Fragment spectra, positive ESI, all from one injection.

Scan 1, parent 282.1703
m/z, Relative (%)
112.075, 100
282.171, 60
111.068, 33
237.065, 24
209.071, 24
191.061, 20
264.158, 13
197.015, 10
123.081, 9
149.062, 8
Ion C15H24NO4+, likely [M+H]+ of C15H23NO4; structure open. Confidence 0.90. Elutes at 197 s.
Annotated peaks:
- 112.075 C6H10NO+
- 123.081 C8H11O+
- 264.158 C15H22NO3+ loss of H2O
- 282.171 C15H24NO4+ precursor

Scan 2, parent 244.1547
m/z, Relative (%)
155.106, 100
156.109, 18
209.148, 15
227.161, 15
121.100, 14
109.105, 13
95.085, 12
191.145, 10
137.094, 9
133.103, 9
Composition C12H22NO4+; not identified further. Confidence 0.99. Elutes at 203 s.
Annotated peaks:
- 95.085 C7H11+
- 155.106 C9H15O2+ loss of C3H7NO2

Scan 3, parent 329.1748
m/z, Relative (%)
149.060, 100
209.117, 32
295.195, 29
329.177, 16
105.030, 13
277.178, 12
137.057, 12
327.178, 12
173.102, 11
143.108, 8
Composition C20H25O4+; not identified further. Confidence 0.95. Elutes at 220 s.
Annotated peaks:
- 149.060 C9H9O2+
- 209.117 C12H17O3+
- 329.177 C20H25O4+ precursor

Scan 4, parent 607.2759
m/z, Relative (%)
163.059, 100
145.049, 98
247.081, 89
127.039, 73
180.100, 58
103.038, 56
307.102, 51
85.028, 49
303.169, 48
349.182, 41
Ion C31H43O12+, likely [M+H]+ of C31H42O12; structure open. Confidence 0.90. Elutes at 223 s.
Annotated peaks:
- 85.028 C4H5O2+
- 127.039 C6H7O3+
- 145.049 C6H9O4+
- 163.059 C6H11O5+
- 247.081 C10H15O7+
- 307.102 C12H19O9+

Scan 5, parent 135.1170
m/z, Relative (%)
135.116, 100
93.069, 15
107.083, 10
Composition C10H15+; not identified further. Confidence 0.99. Elutes at 226 s.
Annotated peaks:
- 93.069 C7H9+ loss of C3H6
- 135.116 C10H15+ precursor

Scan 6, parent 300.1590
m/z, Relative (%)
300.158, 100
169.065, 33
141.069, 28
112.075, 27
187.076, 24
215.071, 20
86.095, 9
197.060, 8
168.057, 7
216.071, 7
Composition C18H22NO3+; not identified further. Confidence 0.91. Elutes at 247 s.
Candidates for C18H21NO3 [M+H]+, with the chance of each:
- 10% O=c1oc2c(CN3CCCCC3)c(O)ccc2c2c1CCC2
- 5% O=C(c1coc2ccc(O)c(CN3CCCCC3)c12)C1CC1
- 85% something else
Annotated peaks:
- 86.095 C5H12N+
- 112.075 C6H10NO+
- 141.069 C11H9+
- 168.057 C12H8O+•
- 169.065 C12H9O+
- 187.076 C12H11O2+
- 197.060 C13H9O2+
- 215.071 C13H11O3+ loss of C5H11N
- 300.158 C18H22NO3+ precursor

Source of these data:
Organism or sample type: Homo sapiens
Mass spectrometer: maXis
Study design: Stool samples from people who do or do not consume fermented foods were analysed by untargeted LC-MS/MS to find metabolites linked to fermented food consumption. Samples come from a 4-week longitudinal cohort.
This injection: material: feces
Dataset: Danone fermentation study
